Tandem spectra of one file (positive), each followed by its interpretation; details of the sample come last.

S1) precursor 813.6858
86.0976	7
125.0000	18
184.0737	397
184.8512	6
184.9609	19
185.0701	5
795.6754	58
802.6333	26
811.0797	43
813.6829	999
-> Level 3: SM 42:2;O2 | C47H93N2O6P | [M+H]+. RT 467 s.
Peak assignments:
  813.6829 = C47H94N2O6P+ (precursor)
  795.6754 = C47H92N2O5P+ (H2O lost)
  184.0737 = C5H15NO4P+
  125.0000 = C2H6O4P+

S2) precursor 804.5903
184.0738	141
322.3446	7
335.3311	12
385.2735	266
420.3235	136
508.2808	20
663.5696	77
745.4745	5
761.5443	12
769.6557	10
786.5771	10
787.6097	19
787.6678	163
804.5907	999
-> Composition C47H83NO7P+; not identified further. Estimated probability 0.94. RT 469 s.
Peak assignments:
  804.5907 = C47H83NO7P+ (precursor)
  761.5443 = C45H78O7P+ (C2H5N lost)
  508.2808 = C27H43NO6P+
  335.3311 = C23H43O+
  184.0738 = C5H15NO4P+

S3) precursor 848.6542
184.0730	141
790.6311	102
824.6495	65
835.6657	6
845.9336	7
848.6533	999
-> Lipid: PC O-42:6 (C50H90NO7P, [M+H]+). Sum composition; the individual chains are not resolved. RT 470 s.
Peak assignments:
  848.6533 = C50H91NO7P+ (precursor)
  184.0730 = C5H15NO4P+

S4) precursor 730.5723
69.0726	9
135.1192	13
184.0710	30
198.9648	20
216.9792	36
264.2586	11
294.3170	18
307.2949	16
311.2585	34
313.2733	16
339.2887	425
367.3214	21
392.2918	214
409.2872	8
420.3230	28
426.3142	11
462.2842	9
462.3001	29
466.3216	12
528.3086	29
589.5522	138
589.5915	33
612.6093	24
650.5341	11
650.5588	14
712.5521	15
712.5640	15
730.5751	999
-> Composition C41H81NO7P+; not identified further. Likely class: Glycerophospholipids. Estimated probability 1.00. RT 468 s.
Peak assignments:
  730.5751 = C41H81NO7P+ (precursor)
  589.5915 = C40H77O2+
  589.5522 = C39H73O3+
  462.3001 = C23H45NO6P+
  420.3230 = C22H47NO4P+
  367.3214 = C23H43O3+
  339.2887 = C21H39O3+
  311.2585 = C19H35O3+
  294.3170 = C20H40N+

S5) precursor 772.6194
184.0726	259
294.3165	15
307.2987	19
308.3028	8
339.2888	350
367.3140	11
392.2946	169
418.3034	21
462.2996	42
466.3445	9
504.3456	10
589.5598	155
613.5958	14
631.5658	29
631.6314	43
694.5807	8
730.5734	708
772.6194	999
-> C44H87NO7P+; most likely C44H86NO7P as [M+H]+. No structure assigned. Likely class: Glycerophospholipids. Estimated probability 0.90. RT 468 s.
Peak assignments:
  772.6194 = C44H87NO7P+ (precursor)
  730.5734 = C41H81NO7P+ (C3H6 lost)
  631.5658 = C41H75O4+
  462.2996 = C23H45NO6P+
  339.2888 = C21H39O3+
  184.0726 = C5H15NO4P+

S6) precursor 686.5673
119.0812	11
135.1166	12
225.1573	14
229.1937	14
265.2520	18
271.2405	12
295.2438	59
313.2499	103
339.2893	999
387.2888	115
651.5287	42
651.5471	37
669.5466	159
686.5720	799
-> Tentative composition C43H76NO5+. RT 474 s.
Peak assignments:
  686.5720 = C43H76NO5+ (precursor)
  669.5466 = C43H73O5+ (NH3 lost)
  387.2888 = C25H39O3+
  339.2893 = C21H39O3+
  295.2438 = C22H31+

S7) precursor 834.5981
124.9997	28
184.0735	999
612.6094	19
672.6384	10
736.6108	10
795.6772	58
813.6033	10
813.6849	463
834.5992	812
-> PC 40:6, C48H84NO8P, [M+H]+; phosphatidylcholine by its class-specific fragments. RT 467 s.
Peak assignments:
  834.5992 = C48H85NO8P+ (precursor)
  184.0735 = C5H15NO4P+

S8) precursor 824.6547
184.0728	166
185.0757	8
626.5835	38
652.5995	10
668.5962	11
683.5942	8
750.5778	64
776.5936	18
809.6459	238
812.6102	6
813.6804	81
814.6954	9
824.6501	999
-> Level 3: PC O-40:4 | C48H90NO7P | [M+H]+. RT 469 s.
Peak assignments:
  824.6501 = C48H91NO7P+ (precursor)
  776.5936 = C46H83NO6P+ (C2H8O lost)
  750.5778 = C44H81NO6P+ (C4H10O lost)
  668.5962 = C44H78NO3+
  184.0728 = C5H15NO4P+

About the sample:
Species: Mus musculus
Material: plasma
Treatment: maternal control diet, no BPA
Time: 10 months
Study: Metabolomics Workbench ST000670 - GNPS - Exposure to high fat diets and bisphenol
